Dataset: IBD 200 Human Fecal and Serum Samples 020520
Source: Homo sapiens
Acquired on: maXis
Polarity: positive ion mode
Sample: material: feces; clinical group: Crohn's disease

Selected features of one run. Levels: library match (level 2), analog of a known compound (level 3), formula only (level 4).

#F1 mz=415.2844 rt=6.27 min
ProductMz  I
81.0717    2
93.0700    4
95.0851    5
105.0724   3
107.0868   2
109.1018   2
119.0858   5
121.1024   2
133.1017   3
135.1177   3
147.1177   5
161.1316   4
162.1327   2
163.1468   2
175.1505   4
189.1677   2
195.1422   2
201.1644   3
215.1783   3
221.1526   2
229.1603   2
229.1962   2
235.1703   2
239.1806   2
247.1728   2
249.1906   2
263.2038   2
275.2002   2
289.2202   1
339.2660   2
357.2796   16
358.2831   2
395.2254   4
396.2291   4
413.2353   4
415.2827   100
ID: Composition C24H40NaO4+; not identified further. Class: Steroids and steroid derivatives. Estimated probability 1.00.
Peak assignments: 415.2827 C24H40NaO4+ (precursor); 339.2660 C22H36NaO+ (loss of C2H4O3); 235.1703 C15H23O2+; 229.1962 C17H25+; 229.1603 C16H21O+; 201.1644 C15H21+; 147.1177 C11H15+; 135.1177 C10H15+; 133.1017 C10H13+; 121.1024 C9H13+; 119.0858 C9H11+; 109.1018 C8H13+; 107.0868 C8H11+; 95.0851 C7H11+; 93.0700 C7H9+

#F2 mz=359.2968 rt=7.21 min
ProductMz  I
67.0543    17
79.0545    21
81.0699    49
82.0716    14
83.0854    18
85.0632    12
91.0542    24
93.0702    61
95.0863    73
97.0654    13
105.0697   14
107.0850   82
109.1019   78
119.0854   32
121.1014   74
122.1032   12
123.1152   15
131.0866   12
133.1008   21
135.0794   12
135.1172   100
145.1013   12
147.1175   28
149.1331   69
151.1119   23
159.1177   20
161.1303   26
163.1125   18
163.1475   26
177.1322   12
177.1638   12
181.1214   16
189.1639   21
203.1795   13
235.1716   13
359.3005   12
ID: Putatively Lithocholic acid (C24H40O3, [M+H-H2O]+): C(CC(C)C1CCC2C3CCC4CC(O)CCC4(C)C3CCC12C)C(=O)O. Belongs to Lipids and lipid-like molecules / Steroids and steroid derivatives.
Peak assignments: 203.1795 C15H23+; 189.1639 C14H21+; 181.1214 C11H17O2+; 177.1638 C13H21+; 163.1475 C12H19+; 163.1125 C11H15O+; 159.1177 C12H15+; 151.1119 C10H15O+; 149.1331 C11H17+; 147.1175 C11H15+; 145.1013 C11H13+; 135.1172 C10H15+; 133.1008 C10H13+; 131.0866 C10H11+; 121.1014 C9H13+; 119.0854 C9H11+; 109.1019 C8H13+; 107.0850 C8H11+; 105.0697 C8H9+; 97.0654 C6H9O+; 95.0863 C7H11+; 93.0702 C7H9+; 83.0854 C6H11+; 81.0699 C6H9+; 79.0545 C6H7+; 67.0543 C5H7+

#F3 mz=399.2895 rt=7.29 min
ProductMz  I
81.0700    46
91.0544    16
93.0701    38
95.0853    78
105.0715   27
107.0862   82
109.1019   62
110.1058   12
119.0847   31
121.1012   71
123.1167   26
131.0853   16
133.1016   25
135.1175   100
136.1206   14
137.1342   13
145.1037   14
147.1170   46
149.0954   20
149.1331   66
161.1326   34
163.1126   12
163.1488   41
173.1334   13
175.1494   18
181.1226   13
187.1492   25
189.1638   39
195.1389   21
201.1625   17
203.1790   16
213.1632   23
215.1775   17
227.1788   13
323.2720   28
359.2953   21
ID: Tentative: Lithocholic acid (C24H40O3, [M+Na]+), CC(CCC(=O)O)C1CCC2C3CCC4CC(O)CCC4(C)C3CCC12C, or a close isomer. Class: Lipids and lipid-like molecules / Steroids and steroid derivatives.
Peak assignments: 195.1389 C12H19O2+; 189.1638 C14H21+; 187.1492 C14H19+; 181.1226 C11H17O2+; 175.1494 C13H19+; 173.1334 C13H17+; 163.1488 C12H19+; 163.1126 C11H15O+; 161.1326 C12H17+; 149.1331 C11H17+; 147.1170 C11H15+; 135.1175 C10H15+; 133.1016 C10H13+; 123.1167 C9H15+; 121.1012 C9H13+; 119.0847 C9H11+; 109.1019 C8H13+; 107.0862 C8H11+; 95.0853 C7H11+

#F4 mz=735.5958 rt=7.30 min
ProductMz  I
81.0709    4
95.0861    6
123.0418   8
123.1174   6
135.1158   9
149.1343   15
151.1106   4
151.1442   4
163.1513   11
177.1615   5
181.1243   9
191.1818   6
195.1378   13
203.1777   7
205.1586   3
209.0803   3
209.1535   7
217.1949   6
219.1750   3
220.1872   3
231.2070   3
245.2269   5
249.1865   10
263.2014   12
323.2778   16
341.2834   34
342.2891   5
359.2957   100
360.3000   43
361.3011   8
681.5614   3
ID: Composition C48H79O5+; not identified further. Another ion of the same compound would help confirm this. Estimated probability 0.95.
Peak assignments: 359.2957 C24H39O2+; 341.2834 C24H37O+; 263.2014 C17H27O2+; 249.1865 C16H25O2+; 245.2269 C18H29+; 217.1949 C16H25+; 209.1535 C13H21O2+; 195.1378 C12H19O2+; 123.1174 C9H15+; 95.0861 C7H11+

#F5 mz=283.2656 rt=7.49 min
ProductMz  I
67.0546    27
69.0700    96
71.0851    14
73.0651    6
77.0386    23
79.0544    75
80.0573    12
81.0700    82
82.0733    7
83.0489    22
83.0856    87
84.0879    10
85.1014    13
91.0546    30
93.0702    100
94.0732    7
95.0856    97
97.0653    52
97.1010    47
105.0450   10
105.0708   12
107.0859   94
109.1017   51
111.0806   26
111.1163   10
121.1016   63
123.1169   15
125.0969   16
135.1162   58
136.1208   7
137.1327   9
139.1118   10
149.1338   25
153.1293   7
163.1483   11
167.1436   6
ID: Composition C18H35O2+; not identified further. Estimated probability 1.00.
Peak assignments: 167.1436 C11H19O+; 149.1338 C11H17+; 139.1118 C9H15O+; 137.1327 C10H17+; 135.1162 C10H15+; 125.0969 C8H13O+; 123.1169 C9H15+; 121.1016 C9H13+; 111.1163 C8H15+; 111.0806 C7H11O+; 109.1017 C8H13+; 107.0859 C8H11+; 105.0708 C8H9+; 97.1010 C7H13+; 97.0653 C6H9O+; 95.0856 C7H11+; 93.0702 C7H9+; 91.0546 C7H7+; 85.1014 C6H13+; 83.0856 C6H11+; 83.0489 C5H7O+; 81.0700 C6H9+; 79.0544 C6H7+; 77.0386 C6H5+; 73.0651 C4H9O+; 71.0851 C5H11+; 69.0700 C5H9+; 67.0546 C5H7+

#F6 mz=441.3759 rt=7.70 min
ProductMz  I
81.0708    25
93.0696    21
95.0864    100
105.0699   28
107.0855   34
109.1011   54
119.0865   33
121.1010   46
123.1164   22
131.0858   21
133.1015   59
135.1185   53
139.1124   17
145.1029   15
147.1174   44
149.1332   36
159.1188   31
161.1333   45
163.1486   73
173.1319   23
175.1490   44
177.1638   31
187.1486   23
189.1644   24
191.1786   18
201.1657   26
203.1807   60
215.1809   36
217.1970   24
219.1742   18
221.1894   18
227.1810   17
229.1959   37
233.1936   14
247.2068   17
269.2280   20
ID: Composition C30H49O2+; not identified further. Class: Prenol lipids. Estimated probability 1.00.
Peak assignments: 269.2280 C20H29+; 247.2068 C17H27O+; 229.1959 C17H25+; 227.1810 C17H23+; 221.1894 C15H25O+; 219.1742 C15H23O+; 217.1970 C16H25+; 215.1809 C16H23+; 203.1807 C15H23+; 201.1657 C15H21+; 191.1786 C14H23+; 189.1644 C14H21+; 187.1486 C14H19+; 177.1638 C13H21+; 175.1490 C13H19+; 173.1319 C13H17+; 163.1486 C12H19+; 161.1333 C12H17+; 149.1332 C11H17+; 147.1174 C11H15+; 139.1124 C9H15O+; 133.1015 C10H13+; 131.0858 C10H11+; 123.1164 C9H15+; 121.1010 C9H13+; 119.0865 C9H11+; 109.1011 C8H13+; 107.0855 C8H11+; 105.0699 C8H9+; 95.0864 C7H11+; 93.0696 C7H9+; 81.0708 C6H9+

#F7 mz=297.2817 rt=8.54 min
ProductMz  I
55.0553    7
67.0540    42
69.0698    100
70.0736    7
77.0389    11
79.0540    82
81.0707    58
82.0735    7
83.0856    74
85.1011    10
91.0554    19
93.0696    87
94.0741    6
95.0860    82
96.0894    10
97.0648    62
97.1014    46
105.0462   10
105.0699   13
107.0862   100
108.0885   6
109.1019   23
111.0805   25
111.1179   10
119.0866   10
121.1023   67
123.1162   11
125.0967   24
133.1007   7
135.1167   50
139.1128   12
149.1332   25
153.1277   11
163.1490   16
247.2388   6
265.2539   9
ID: Composition C19H37O2+; not identified further. Class: Fatty Acyls. Estimated probability 1.00.
Peak assignments: 265.2539 C18H33O+ (loss of CH4O); 163.1490 C12H19+; 153.1277 C10H17O+; 149.1332 C11H17+; 139.1128 C9H15O+; 135.1167 C10H15+; 133.1007 C10H13+; 125.0967 C8H13O+; 123.1162 C9H15+; 121.1023 C9H13+; 119.0866 C9H11+; 111.1179 C8H15+; 111.0805 C7H11O+; 109.1019 C8H13+; 107.0862 C8H11+; 105.0699 C8H9+; 97.1014 C7H13+; 97.0648 C6H9O+; 95.0860 C7H11+; 93.0696 C7H9+; 91.0554 C7H7+; 85.1011 C6H13+; 83.0856 C6H11+; 81.0707 C6H9+; 79.0540 C6H7+; 77.0389 C6H5+; 69.0698 C5H9+; 67.0540 C5H7+; 55.0553 C4H7+
